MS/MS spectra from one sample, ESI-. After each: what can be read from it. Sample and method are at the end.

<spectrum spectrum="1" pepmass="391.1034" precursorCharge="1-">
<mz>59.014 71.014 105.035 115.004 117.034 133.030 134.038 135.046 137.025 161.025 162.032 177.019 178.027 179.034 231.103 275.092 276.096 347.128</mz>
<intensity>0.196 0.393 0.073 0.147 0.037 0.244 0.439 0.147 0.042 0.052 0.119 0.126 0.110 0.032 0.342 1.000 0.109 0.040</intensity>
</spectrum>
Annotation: C19H19O9-; most likely C19H20O9 as [M-H]-. No structure assigned. Energy setting: 27.5.
Peak formulas, by exact mass: 275.092 = C15H15O5- | 231.103 = C14H15O3- | 178.027 = C9H6O4-• | 177.019 = C9H5O4- | 162.032 = C9H6O3-• | 161.025 = C9H5O3- | 137.025 = C7H5O3- | 135.046 = C8H7O2- | 134.038 = C8H6O2-• | 133.030 = C8H5O2- | 115.004 = C4H3O4- | 105.035 = C7H5O- | 71.014 = C3H3O2- | 59.014 = C2H3O2-

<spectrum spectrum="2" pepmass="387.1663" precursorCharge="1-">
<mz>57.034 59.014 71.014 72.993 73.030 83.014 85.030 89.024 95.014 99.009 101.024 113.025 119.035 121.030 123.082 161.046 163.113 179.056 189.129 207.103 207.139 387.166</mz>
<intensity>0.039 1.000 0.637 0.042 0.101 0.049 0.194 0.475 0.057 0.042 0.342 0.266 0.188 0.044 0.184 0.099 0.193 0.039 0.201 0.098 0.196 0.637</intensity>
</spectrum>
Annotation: C18H27O9-; most likely C18H28O9 as [M-H]-. No structure assigned. Energy setting: 27.5.
Ranked candidates for C18H28O9 [M-H]-: 12:4+3O fatty acyl hexoside, O=C(O)CC1CCC(=O)C1CC=CCCOC1OC(CO)C(O)C(O)C1O (0.30) | CC=CC(CC1C(=O)CCC1CC(=O)O)OC1OC(CO)C(O)C(O)C1O (0.07) | beta-Glucopyranosyl-11-hydroxyjasmonic acid, CC(C=CCC1C(=O)CCC1CC(=O)O)OC1OC(CO)C(O)C(O)C1O (0.05) | O=C(O)CC1CCC(=O)C1CC=CCCOC1C(CO)OC(O)C(O)C1O (0.04) | CCC=CCC1C(=O)CC(OC2OC(CO)C(O)C(O)C2O)C1CC(=O)O (0.04) | none of these (0.50)
Peak formulas, by exact mass: 387.166 = C18H27O9- (precursor) | 207.139 = C13H19O2- | 207.103 = C12H15O3- | 189.129 = C13H17O- | 163.113 = C11H15O- | 161.046 = C6H9O5- | 123.082 = C8H11O- | 121.030 = C7H5O2- | 119.035 = C4H7O4- | 113.025 = C5H5O3- | 101.024 = C4H5O3- | 99.009 = C4H3O3- | 95.014 = C5H3O2- | 89.024 = C3H5O3- | 85.030 = C4H5O2- | 83.014 = C4H3O2- | 73.030 = C3H5O2- | 72.993 = C2HO3- | 71.014 = C3H3O2- | 59.014 = C2H3O2-

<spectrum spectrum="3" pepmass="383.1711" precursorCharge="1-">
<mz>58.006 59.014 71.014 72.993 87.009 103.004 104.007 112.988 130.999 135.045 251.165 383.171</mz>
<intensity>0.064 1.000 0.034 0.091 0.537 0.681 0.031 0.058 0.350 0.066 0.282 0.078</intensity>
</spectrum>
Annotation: Ion formula C19H27O8-; adduct and structure open. Energy setting: 27.5.
Peak formulas, by exact mass: 383.171 = C19H27O8- (precursor) | 251.165 = C15H23O3- | 135.045 = C8H7O2- | 130.999 = C4H3O5- | 112.988 = C4HO4- | 103.004 = C3H3O4- | 87.009 = C3H3O3- | 72.993 = C2HO3- | 59.014 = C2H3O2-

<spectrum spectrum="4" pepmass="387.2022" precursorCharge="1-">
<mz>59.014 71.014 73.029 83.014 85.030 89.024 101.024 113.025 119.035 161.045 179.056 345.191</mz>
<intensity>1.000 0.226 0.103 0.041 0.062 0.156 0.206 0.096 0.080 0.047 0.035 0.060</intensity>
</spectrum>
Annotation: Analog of 2-(6-hydroxy-2,6-dimethylocta-2,7-dienoxy)-6-(hydroxymethyl)oxane-3,4,5-triol (C=CC(C)(O)CCC=C(C)COC1OC(CO)C(O)C(O)C1O); mass difference +56.0262, +C3H4O. So [M-H]- of C19H32O8. The formula is firmer than the structure. Energy setting: 27.5.
Peak formulas, by exact mass: 161.045 = C6H9O5- | 119.035 = C4H7O4- | 113.025 = C5H5O3- | 101.024 = C4H5O3- | 89.024 = C3H5O3- | 85.030 = C4H5O2- | 83.014 = C4H3O2- | 73.029 = C3H5O2- | 71.014 = C3H3O2- | 59.014 = C2H3O2-

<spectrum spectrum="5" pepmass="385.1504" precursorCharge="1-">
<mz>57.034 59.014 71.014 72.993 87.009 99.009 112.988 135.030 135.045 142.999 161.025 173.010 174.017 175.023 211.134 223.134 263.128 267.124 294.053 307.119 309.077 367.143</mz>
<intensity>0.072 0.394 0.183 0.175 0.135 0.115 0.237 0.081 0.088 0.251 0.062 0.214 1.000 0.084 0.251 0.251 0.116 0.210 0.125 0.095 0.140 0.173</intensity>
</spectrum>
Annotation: C18H25O9-; most likely C18H26O9 as [M-H]-. No structure assigned. Energy setting: 27.5.
Peak formulas, by exact mass: 307.119 = C16H19O6- (loss of C2H6O3) | 267.124 = C14H19O5- | 223.134 = C13H19O3- | 211.134 = C12H19O3- | 174.017 = C6H6O6-• | 173.010 = C6H5O6- | 161.025 = C9H5O3- | 142.999 = C5H3O5- | 135.045 = C8H7O2- | 135.030 = C4H7O5- | 112.988 = C4HO4- | 99.009 = C4H3O3- | 87.009 = C3H3O3- | 72.993 = C2HO3- | 71.014 = C3H3O2- | 59.014 = C2H3O2- | 57.034 = C3H5O-

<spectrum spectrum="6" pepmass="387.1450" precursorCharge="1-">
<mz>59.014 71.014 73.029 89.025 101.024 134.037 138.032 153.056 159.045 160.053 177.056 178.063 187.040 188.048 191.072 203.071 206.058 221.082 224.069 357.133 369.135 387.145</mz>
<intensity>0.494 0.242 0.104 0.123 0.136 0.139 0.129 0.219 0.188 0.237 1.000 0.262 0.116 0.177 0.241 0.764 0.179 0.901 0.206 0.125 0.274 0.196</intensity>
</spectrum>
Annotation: C21H23O7-; most likely C21H24O7 as [M-H]-. No structure assigned. Energy setting: 27.5.
Peak formulas, by exact mass: 387.145 = C21H23O7- (precursor) | 369.135 = C21H21O6- (loss of H2O) | 221.082 = C12H13O4- | 203.071 = C12H11O3- | 191.072 = C11H11O3- | 188.048 = C11H8O3-• | 187.040 = C11H7O3- | 178.063 = C10H10O3-• | 177.056 = C10H9O3- | 160.053 = C10H8O2-• | 159.045 = C10H7O2- | 153.056 = C8H9O3- | 138.032 = C7H6O3-• | 134.037 = C8H6O2-• | 101.024 = C4H5O3- | 89.025 = C3H5O3- | 73.029 = C3H5O2- | 71.014 = C3H3O2- | 59.014 = C2H3O2-

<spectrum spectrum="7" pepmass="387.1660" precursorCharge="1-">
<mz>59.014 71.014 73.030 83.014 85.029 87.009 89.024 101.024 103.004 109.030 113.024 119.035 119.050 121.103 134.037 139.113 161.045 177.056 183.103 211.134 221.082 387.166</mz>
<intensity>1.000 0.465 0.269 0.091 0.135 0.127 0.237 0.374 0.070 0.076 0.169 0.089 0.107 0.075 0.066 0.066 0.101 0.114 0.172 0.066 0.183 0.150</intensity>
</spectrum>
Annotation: C18H27O9-; most likely C18H28O9 as [M-H]-. No structure assigned. Energy setting: 27.5.
Ranked candidates for C18H28O9 [M-H]-: CC(=O)OCC1OC(OCC=C(C)CCC=C(C)C(=O)O)C(O)C(O)C1O (in silico) (0.19) | CC(=O)OCC1OC(OCC(C)=CCCC(C)=CC(=O)O)C(O)C(O)C1O (in silico) (0.04) | none of these (0.77)
Peak formulas, by exact mass: 387.166 = C18H27O9- (precursor) | 221.082 = C12H13O4- | 211.134 = C12H19O3- | 183.103 = C10H15O3- | 177.056 = C10H9O3- | 161.045 = C6H9O5- | 139.113 = C9H15O- | 121.103 = C9H13- | 119.050 = C8H7O- | 119.035 = C4H7O4- | 113.024 = C5H5O3- | 109.030 = C6H5O2- | 103.004 = C3H3O4- | 101.024 = C4H5O3- | 89.024 = C3H5O3- | 87.009 = C3H3O3- | 85.029 = C4H5O2- | 83.014 = C4H3O2- | 73.030 = C3H5O2- | 71.014 = C3H3O2- | 59.014 = C2H3O2-

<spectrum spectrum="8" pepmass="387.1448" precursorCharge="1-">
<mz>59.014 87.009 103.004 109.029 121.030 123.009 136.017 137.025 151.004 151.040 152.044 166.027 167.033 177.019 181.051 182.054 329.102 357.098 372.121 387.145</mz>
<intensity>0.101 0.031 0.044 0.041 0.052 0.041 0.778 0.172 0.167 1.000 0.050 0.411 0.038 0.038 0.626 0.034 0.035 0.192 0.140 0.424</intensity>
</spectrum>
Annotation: [M-H]- of C21H24O7: Medioresil, COc1cc(C2OCC3C(c4cc(OC)c(O)c(OC)c4)OCC23)ccc1O, or an isomer much like it. Likely class: Furanoid lignans. Energy setting: 27.5.
Ranked candidates for C21H24O7 [M-H]-: Medioresil, COc1cc(C2OCC3C(c4cc(OC)c(O)c(OC)c4)OCC23)ccc1O (0.29) | none of these (0.71)
Peak formulas, by exact mass: 387.145 = C21H23O7- (precursor) | 181.051 = C9H9O4- | 166.027 = C8H6O4-• | 151.040 = C8H7O3- | 137.025 = C7H5O3- | 136.017 = C7H4O3-• | 121.030 = C7H5O2- | 109.029 = C6H5O2- | 103.004 = C3H3O4- | 59.014 = C2H3O2-

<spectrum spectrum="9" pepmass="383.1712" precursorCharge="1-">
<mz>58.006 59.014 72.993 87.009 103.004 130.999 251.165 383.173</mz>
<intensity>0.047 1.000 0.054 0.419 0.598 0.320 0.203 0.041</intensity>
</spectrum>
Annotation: Ion formula C19H27O8-; adduct and structure open. Energy setting: 27.5.
Peak formulas, by exact mass: 383.173 = C19H27O8- (precursor) | 251.165 = C15H23O3- | 130.999 = C4H3O5- | 103.004 = C3H3O4- | 87.009 = C3H3O3- | 72.993 = C2HO3- | 59.014 = C2H3O2-

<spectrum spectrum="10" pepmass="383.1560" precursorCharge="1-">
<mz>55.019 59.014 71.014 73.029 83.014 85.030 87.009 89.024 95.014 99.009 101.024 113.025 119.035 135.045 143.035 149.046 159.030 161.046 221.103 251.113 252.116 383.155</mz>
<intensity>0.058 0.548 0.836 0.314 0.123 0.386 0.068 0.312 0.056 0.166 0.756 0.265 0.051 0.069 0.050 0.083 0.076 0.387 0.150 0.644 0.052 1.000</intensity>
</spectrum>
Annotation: C15H27O11-; most likely C15H28O11 as [M-H]-. No structure assigned. Energy setting: 27.5.
Ranked candidates for C15H28O11 [M-H]-: 2,3-Butanediol apiosylglucoside, CC(O)C(C)OC1OC(COC2OCC(O)(CO)C2O)C(O)C(O)C1O (0.20) | none of these (0.80)
Peak formulas, by exact mass: 383.155 = C15H27O11- (precursor) | 251.113 = C10H19O7- | 221.103 = C9H17O6- | 161.046 = C6H9O5- | 159.030 = C6H7O5- | 149.046 = C5H9O5- | 143.035 = C6H7O4- | 135.045 = C8H7O2- | 119.035 = C4H7O4- | 113.025 = C5H5O3- | 101.024 = C4H5O3- | 99.009 = C4H3O3- | 95.014 = C5H3O2- | 89.024 = C3H5O3- | 87.009 = C3H3O3- | 85.030 = C4H5O2- | 83.014 = C4H3O2- | 73.029 = C3H5O2- | 71.014 = C3H3O2- | 59.014 = C2H3O2- | 55.019 = C3H3O-

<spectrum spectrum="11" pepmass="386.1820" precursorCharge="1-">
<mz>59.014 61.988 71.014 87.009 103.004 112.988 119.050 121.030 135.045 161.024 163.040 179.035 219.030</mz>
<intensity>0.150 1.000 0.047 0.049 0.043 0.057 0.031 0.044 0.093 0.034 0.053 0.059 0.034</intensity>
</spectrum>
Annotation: Precursor ion composition C18H28NO8-; no structure assigned. Energy setting: 27.5.
Peak formulas, by exact mass: 179.035 = C9H7O4- | 163.040 = C9H7O3- | 135.045 = C8H7O2- | 121.030 = C7H5O2- | 112.988 = C4HO4- | 103.004 = C3H3O4- | 87.009 = C3H3O3- | 71.014 = C3H3O2- | 59.014 = C2H3O2-

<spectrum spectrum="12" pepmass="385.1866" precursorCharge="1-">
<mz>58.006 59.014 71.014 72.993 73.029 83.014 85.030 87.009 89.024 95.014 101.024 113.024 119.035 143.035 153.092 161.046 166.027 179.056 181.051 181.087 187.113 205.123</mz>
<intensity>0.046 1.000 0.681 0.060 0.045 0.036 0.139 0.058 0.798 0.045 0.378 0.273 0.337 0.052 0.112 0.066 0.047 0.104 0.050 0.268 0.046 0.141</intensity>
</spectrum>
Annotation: C19H29O8-; most likely C19H30O8 as [M-H]-. No structure assigned. Energy setting: 27.5.
Peak formulas, by exact mass: 205.123 = C13H17O2- | 187.113 = C13H15O- | 181.087 = C10H13O3- | 181.051 = C9H9O4- | 179.056 = C6H11O6- | 161.046 = C6H9O5- | 153.092 = C9H13O2- | 143.035 = C6H7O4- | 119.035 = C4H7O4- | 113.024 = C5H5O3- | 101.024 = C4H5O3- | 95.014 = C5H3O2- | 89.024 = C3H5O3- | 87.009 = C3H3O3- | 85.030 = C4H5O2- | 73.029 = C3H5O2- | 72.993 = C2HO3- | 71.014 = C3H3O2- | 59.014 = C2H3O2-

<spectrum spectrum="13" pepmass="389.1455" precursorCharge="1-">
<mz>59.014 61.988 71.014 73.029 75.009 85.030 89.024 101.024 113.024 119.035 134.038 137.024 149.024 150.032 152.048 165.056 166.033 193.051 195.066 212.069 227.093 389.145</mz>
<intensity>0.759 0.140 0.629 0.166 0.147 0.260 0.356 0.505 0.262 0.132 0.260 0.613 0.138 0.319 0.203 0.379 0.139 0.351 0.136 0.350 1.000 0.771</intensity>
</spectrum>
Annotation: Ion formula C17H25O10-; adduct and structure open. Energy setting: 27.5.
Peak formulas, by exact mass: 389.145 = C17H25O10- (precursor) | 227.093 = C11H15O5- | 212.069 = C10H12O5-• | 195.066 = C10H11O4- | 193.051 = C10H9O4- | 165.056 = C9H9O3- | 152.048 = C8H8O3-• | 150.032 = C8H6O3-• | 149.024 = C8H5O3- | 137.024 = C7H5O3- | 134.038 = C8H6O2-• | 119.035 = C4H7O4- | 113.024 = C5H5O3- | 101.024 = C4H5O3- | 89.024 = C3H5O3- | 85.030 = C4H5O2- | 75.009 = C2H3O3- | 73.029 = C3H5O2- | 71.014 = C3H3O2- | 59.014 = C2H3O2-

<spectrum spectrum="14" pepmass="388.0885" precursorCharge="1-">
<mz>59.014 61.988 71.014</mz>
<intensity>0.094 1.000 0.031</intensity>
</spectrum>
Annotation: Best ion formula, uncertain: C15H18NO11-. Energy setting: 27.5.
Peak formulas, by exact mass: 59.014 = C2H3O2-

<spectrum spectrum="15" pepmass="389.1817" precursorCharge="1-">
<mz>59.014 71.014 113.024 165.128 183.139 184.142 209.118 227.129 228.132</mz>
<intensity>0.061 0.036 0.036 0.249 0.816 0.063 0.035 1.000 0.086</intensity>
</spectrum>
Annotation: C18H29O9-; most likely C18H30O9 as [M-H]-. No structure assigned. Energy setting: 27.5.
Peak formulas, by exact mass: 227.129 = C12H19O4- | 183.139 = C11H19O2- | 165.128 = C11H17O- | 59.014 = C2H3O2-

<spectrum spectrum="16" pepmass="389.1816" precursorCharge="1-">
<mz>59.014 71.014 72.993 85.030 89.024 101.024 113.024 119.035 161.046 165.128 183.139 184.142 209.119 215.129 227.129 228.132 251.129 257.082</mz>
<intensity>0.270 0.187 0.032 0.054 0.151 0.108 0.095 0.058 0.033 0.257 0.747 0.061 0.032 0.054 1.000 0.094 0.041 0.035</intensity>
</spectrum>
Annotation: C18H29O9-; most likely C18H30O9 as [M-H]-. No structure assigned. Energy setting: 27.5.
Peak formulas, by exact mass: 251.129 = C14H19O4- | 227.129 = C12H19O4- | 215.129 = C11H19O4- | 183.139 = C11H19O2- | 165.128 = C11H17O- | 119.035 = C4H7O4- | 113.024 = C5H5O3- | 101.024 = C4H5O3- | 89.024 = C3H5O3- | 85.030 = C4H5O2- | 71.014 = C3H3O2- | 59.014 = C2H3O2-

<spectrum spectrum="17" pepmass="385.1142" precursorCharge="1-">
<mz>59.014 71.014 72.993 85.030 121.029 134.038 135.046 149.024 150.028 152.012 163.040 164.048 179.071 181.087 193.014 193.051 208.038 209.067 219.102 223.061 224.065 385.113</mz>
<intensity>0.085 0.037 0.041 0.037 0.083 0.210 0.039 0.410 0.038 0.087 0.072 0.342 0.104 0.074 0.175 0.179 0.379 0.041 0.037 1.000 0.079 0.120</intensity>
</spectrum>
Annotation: C17H21O10-; most likely C17H22O10 as [M-H]-. No structure assigned. Energy setting: 27.5.
Ranked candidates for C17H22O10 [M-H]-: Sinapic acid O-glucoside, COc1cc(C=CC(=O)O)cc(OC)c1OC1OC(CO)C(O)C(O)C1O (0.49) | Sinapoylhexoside, COc1cc(C=CC(=O)OC2OC(CO)C(O)C(O)C2O)cc(OC)c1O (0.16) | none of these (0.35)
Peak formulas, by exact mass: 385.113 = C17H21O10- (precursor) | 223.061 = C11H11O5- | 209.067 = C7H13O7- | 208.038 = C10H8O5-• | 193.051 = C10H9O4- | 193.014 = C9H5O5- | 181.087 = C10H13O3- | 179.071 = C10H11O3- | 164.048 = C9H8O3-• | 163.040 = C9H7O3- | 149.024 = C8H5O3- | 134.038 = C8H6O2-• | 121.029 = C7H5O2- | 72.993 = C2HO3- | 59.014 = C2H3O2-

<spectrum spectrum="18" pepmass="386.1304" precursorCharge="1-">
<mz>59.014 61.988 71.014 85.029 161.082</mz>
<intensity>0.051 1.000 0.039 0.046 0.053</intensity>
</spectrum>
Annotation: Formula only (level 4): ion C13H24NO12-; adduct uncertain. Energy setting: 27.5.
Peak formulas, by exact mass: 161.082 = C7H13O4- | 85.029 = C4H5O2- | 59.014 = C2H3O2-

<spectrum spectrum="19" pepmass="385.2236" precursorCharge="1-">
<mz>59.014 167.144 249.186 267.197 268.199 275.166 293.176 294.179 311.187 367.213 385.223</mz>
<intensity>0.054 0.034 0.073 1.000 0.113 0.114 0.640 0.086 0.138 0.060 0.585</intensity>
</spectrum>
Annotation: Ion formula C20H33O7-; adduct and structure open. Energy setting: 27.5.
Peak formulas, by exact mass: 385.223 = C20H33O7- (precursor) | 367.213 = C20H31O6- (loss of H2O) | 311.187 = C17H27O5- (loss of C3H6O2) | 293.176 = C17H25O4- (loss of C3H8O3) | 275.166 = C17H23O3- | 267.197 = C16H27O3- | 249.186 = C16H25O2- | 59.014 = C2H3O2-

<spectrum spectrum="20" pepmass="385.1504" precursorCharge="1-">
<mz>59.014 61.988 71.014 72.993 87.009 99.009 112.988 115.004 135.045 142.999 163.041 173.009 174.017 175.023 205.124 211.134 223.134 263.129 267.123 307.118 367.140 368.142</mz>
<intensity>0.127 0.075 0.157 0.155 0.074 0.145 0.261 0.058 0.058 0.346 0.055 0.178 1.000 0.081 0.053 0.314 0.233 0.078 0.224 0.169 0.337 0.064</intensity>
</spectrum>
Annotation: C18H25O9-; most likely C18H26O9 as [M-H]-. No structure assigned. Energy setting: 27.5.
Peak formulas, by exact mass: 263.129 = C15H19O4- | 223.134 = C13H19O3- | 211.134 = C12H19O3- | 205.124 = C13H17O2- | 174.017 = C6H6O6-• | 173.009 = C6H5O6- | 163.041 = C9H7O3- | 142.999 = C5H3O5- | 135.045 = C8H7O2- | 115.004 = C4H3O4- | 112.988 = C4HO4- | 99.009 = C4H3O3- | 87.009 = C3H3O3- | 72.993 = C2HO3- | 71.014 = C3H3O2- | 59.014 = C2H3O2-

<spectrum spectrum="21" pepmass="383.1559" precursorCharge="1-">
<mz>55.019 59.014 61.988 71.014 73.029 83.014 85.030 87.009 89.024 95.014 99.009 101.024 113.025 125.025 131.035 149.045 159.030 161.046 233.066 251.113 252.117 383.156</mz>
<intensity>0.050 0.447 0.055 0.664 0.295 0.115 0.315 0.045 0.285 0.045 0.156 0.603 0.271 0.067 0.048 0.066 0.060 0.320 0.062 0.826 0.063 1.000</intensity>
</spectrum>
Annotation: C15H27O11-; most likely C15H28O11 as [M-H]-. No structure assigned. Energy setting: 27.5.
Ranked candidates for C15H28O11 [M-H]-: 2,3-Butanediol apiosylglucoside, CC(O)C(C)OC1OC(COC2OCC(O)(CO)C2O)C(O)C(O)C1O (0.20) | none of these (0.80)
Peak formulas, by exact mass: 383.156 = C15H27O11- (precursor) | 251.113 = C10H19O7- | 233.066 = C9H13O7- | 161.046 = C6H9O5- | 159.030 = C6H7O5- | 149.045 = C5H9O5- | 131.035 = C5H7O4- | 125.025 = C6H5O3- | 113.025 = C5H5O3- | 101.024 = C4H5O3- | 99.009 = C4H3O3- | 95.014 = C5H3O2- | 89.024 = C3H5O3- | 87.009 = C3H3O3- | 85.030 = C4H5O2- | 83.014 = C4H3O2- | 73.029 = C3H5O2- | 71.014 = C3H3O2- | 59.014 = C2H3O2- | 55.019 = C3H3O-

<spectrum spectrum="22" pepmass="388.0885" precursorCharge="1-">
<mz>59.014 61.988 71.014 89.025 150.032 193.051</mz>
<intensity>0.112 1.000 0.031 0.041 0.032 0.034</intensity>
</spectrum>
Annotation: Best ion formula, uncertain: C15H18NO11-. Energy setting: 27.5.
Peak formulas, by exact mass: 89.025 = C3H5O3- | 59.014 = C2H3O2-

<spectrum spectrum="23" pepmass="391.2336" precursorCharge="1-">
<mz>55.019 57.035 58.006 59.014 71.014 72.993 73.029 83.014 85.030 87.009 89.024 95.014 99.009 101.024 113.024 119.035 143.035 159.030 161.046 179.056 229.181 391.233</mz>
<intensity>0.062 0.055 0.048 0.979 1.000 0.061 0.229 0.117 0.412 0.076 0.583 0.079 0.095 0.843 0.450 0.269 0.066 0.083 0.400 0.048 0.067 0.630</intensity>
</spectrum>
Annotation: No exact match. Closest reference: a known compound, CC(O)C=CC1C(C)C(OC2OC(CO)C(O)C(O)C2O)C(O)CC1(C)C ([M-H]- 389.2181), shifted by +2.0157 (+H2). So [M-H]- of C19H36O8. Energy setting: 27.5.
Peak formulas, by exact mass: 391.233 = C19H35O8- (precursor) | 229.181 = C13H25O3- | 161.046 = C6H9O5- | 159.030 = C6H7O5- | 143.035 = C6H7O4- | 119.035 = C4H7O4- | 113.024 = C5H5O3- | 101.024 = C4H5O3- | 99.009 = C4H3O3- | 95.014 = C5H3O2- | 89.024 = C3H5O3- | 87.009 = C3H3O3- | 85.030 = C4H5O2- | 83.014 = C4H3O2- | 73.029 = C3H5O2- | 72.993 = C2HO3- | 71.014 = C3H3O2- | 59.014 = C2H3O2- | 57.035 = C3H5O- | 55.019 = C3H3O-

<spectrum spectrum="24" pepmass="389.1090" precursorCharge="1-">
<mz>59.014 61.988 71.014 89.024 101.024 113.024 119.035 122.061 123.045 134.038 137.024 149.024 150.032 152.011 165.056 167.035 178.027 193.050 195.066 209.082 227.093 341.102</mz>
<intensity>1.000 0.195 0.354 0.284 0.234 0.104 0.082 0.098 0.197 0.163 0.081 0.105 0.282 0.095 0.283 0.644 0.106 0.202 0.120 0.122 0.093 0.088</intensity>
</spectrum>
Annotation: Ion formula C16H21O11-; adduct and structure open. Energy setting: 27.5.
Peak formulas, by exact mass: 227.093 = C11H15O5- | 209.082 = C11H13O4- | 195.066 = C10H11O4- | 193.050 = C10H9O4- | 178.027 = C9H6O4-• | 167.035 = C8H7O4- | 165.056 = C9H9O3- | 150.032 = C8H6O3-• | 149.024 = C8H5O3- | 137.024 = C7H5O3- | 134.038 = C8H6O2-• | 123.045 = C7H7O2- | 119.035 = C4H7O4- | 113.024 = C5H5O3- | 101.024 = C4H5O3- | 89.024 = C3H5O3- | 71.014 = C3H3O2- | 59.014 = C2H3O2-

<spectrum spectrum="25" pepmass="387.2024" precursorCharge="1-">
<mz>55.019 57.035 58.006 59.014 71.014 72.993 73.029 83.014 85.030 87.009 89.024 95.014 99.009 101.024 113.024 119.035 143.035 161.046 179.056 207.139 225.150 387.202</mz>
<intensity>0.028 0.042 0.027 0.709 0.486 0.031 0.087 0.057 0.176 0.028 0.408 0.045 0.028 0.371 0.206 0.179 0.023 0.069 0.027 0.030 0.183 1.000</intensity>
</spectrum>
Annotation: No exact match. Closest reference: 2-(6-hydroxy-2,6-dimethylocta-2,7-dienoxy)-6-(hydroxymethyl)oxane-3,4,5-triol, C=CC(C)(O)CCC=C(C)COC1OC(CO)C(O)C(O)C1O ([M-H]- 331.1762), shifted by +56.0262 (+C3H4O). So [M-H]- of C19H32O8. Energy setting: 27.5.
Peak formulas, by exact mass: 387.202 = C19H31O8- (precursor) | 225.150 = C13H21O3- | 207.139 = C13H19O2- | 161.046 = C6H9O5- | 143.035 = C6H7O4- | 119.035 = C4H7O4- | 113.024 = C5H5O3- | 101.024 = C4H5O3- | 99.009 = C4H3O3- | 95.014 = C5H3O2- | 89.024 = C3H5O3- | 87.009 = C3H3O3- | 85.030 = C4H5O2- | 83.014 = C4H3O2- | 73.029 = C3H5O2- | 72.993 = C2HO3- | 71.014 = C3H3O2- | 59.014 = C2H3O2- | 57.035 = C3H5O- | 55.019 = C3H3O-

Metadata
Species named by the depositors: Pterocarpus macrocarpus
MS platform: Q Exactive
Dataset: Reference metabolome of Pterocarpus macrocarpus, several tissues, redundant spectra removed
